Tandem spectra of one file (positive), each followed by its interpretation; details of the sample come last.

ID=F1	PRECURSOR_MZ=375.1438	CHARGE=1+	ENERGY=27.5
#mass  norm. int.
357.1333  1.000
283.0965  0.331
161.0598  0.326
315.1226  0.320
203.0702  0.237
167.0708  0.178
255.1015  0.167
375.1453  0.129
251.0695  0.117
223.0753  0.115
Likely formula C20H22O7 ([M+H]+, ion C20H23O7+). Estimated probability 0.89.
Annotated peaks: m/z 375.1453 C20H23O7+ (precursor) | m/z 357.1333 C20H21O6+ loss of H2O | m/z 315.1226 C18H19O5+ loss of C2H4O2 | m/z 283.0965 C17H15O4+ loss of C3H8O3 | m/z 255.1015 C16H15O3+ | m/z 223.0753 C15H11O2+ | m/z 203.0702 C12H11O3+ | m/z 167.0708 C9H11O3+ | m/z 161.0598 C10H9O2+

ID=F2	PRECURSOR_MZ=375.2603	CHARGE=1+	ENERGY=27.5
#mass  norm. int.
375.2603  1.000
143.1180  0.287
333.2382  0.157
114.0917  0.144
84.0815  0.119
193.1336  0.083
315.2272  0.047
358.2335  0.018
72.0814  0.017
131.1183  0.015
Likely formula C17H34N4O5 ([M+H]+, ion C17H35N4O5+). Estimated probability 0.86.
Annotated peaks: m/z 375.2603 C17H35N4O5+ (precursor) | m/z 358.2335 C17H32N3O5+ loss of NH3 | m/z 333.2382 C16H33N2O5+ loss of CH2N2 | m/z 193.1336 C11H17N2O+ | m/z 143.1180 C7H15N2O+ | m/z 131.1183 C6H15N2O+ | m/z 114.0917 C6H12NO+ | m/z 84.0815 C5H10N+ | m/z 72.0814 C4H10N+

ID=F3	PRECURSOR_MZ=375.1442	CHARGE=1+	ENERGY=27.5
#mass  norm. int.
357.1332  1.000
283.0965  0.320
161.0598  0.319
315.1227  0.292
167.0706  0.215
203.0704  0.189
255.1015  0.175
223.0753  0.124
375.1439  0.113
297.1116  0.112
Likely formula C20H22O7 ([M+H]+, ion C20H23O7+). Estimated probability 0.89.
Annotated peaks: m/z 375.1439 C20H23O7+ (precursor) | m/z 357.1332 C20H21O6+ loss of H2O | m/z 315.1227 C18H19O5+ loss of C2H4O2 | m/z 297.1116 C18H17O4+ loss of C2H6O3 | m/z 283.0965 C17H15O4+ loss of C3H8O3 | m/z 255.1015 C16H15O3+ | m/z 223.0753 C15H11O2+ | m/z 203.0704 C12H11O3+ | m/z 167.0706 C9H11O3+ | m/z 161.0598 C10H9O2+

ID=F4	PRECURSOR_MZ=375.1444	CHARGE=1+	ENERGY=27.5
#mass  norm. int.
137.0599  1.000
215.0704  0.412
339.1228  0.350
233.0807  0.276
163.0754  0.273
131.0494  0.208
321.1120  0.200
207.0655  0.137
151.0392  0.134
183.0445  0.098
Ion formula C20H23O7+; adduct and structure open. Estimated probability 1.00.
Annotated peaks: m/z 339.1228 C20H19O5+ loss of 2 H2O | m/z 321.1120 C20H17O4+ loss of 3 H2O | m/z 233.0807 C13H13O4+ | m/z 215.0704 C13H11O3+ | m/z 207.0655 C11H11O4+ | m/z 183.0445 C12H7O2+ | m/z 163.0754 C10H11O2+ | m/z 151.0392 C8H7O3+ | m/z 137.0599 C8H9O2+ | m/z 131.0494 C9H7O+

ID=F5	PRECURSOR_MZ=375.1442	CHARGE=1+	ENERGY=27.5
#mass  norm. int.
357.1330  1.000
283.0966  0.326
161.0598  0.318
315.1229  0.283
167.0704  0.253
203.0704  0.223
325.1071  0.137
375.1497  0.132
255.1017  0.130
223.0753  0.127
Likely formula C20H22O7 ([M+H]+, ion C20H23O7+). Estimated probability 0.89.
Annotated peaks: m/z 357.1330 C20H21O6+ loss of H2O | m/z 325.1071 C19H17O5+ loss of CH6O2 | m/z 315.1229 C18H19O5+ loss of C2H4O2 | m/z 283.0966 C17H15O4+ loss of C3H8O3 | m/z 255.1017 C16H15O3+ | m/z 223.0753 C15H11O2+ | m/z 203.0704 C12H11O3+ | m/z 167.0704 C9H11O3+ | m/z 161.0598 C10H9O2+

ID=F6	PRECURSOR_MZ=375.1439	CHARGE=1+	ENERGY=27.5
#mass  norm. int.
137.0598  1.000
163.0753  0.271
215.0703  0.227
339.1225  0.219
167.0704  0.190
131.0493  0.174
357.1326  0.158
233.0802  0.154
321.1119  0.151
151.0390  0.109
Likely formula C20H22O7 ([M+H]+, ion C20H23O7+). Estimated probability 0.97.
Annotated peaks: m/z 357.1326 C20H21O6+ loss of H2O | m/z 339.1225 C20H19O5+ loss of 2 H2O | m/z 321.1119 C20H17O4+ loss of 3 H2O | m/z 215.0703 C13H11O3+ | m/z 167.0704 C9H11O3+ | m/z 163.0753 C10H11O2+ | m/z 151.0390 C8H7O3+ | m/z 137.0598 C8H9O2+ | m/z 131.0493 C9H7O+

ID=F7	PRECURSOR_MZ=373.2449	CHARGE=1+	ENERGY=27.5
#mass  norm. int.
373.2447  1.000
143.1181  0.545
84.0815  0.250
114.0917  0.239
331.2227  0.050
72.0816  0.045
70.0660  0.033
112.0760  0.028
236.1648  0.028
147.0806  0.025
Likely formula C17H32N4O5 ([M+H]+, ion C17H33N4O5+). Estimated probability 0.90.
Annotated peaks: m/z 373.2447 C17H33N4O5+ (precursor) | m/z 331.2227 C16H31N2O5+ loss of CH2N2 | m/z 236.1648 C14H22NO2+ | m/z 147.0806 C10H11O+ | m/z 143.1181 C7H15N2O+ | m/z 114.0917 C6H12NO+ | m/z 112.0760 C6H10NO+ | m/z 84.0815 C5H10N+ | m/z 72.0816 C4H10N+ | m/z 70.0660 C4H8N+

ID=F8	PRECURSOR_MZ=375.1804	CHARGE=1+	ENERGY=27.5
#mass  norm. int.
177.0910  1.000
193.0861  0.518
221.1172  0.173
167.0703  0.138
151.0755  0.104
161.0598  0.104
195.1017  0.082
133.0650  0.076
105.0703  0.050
Ion formula C21H27O6+; adduct and structure open. Estimated probability 0.97.
Annotated peaks: m/z 221.1172 C13H17O3+ | m/z 195.1017 C11H15O3+ | m/z 193.0861 C11H13O3+ | m/z 177.0910 C11H13O2+ | m/z 167.0703 C9H11O3+ | m/z 161.0598 C10H9O2+ | m/z 151.0755 C9H11O2+ | m/z 133.0650 C9H9O+ | m/z 105.0703 C8H9+

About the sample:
Species named by the depositors: Selaginella moellendorffii
MS platform: Q Exactive
Title: Reference metabolome of Selaginella moellendorffii, several tissues, redundant spectra removed
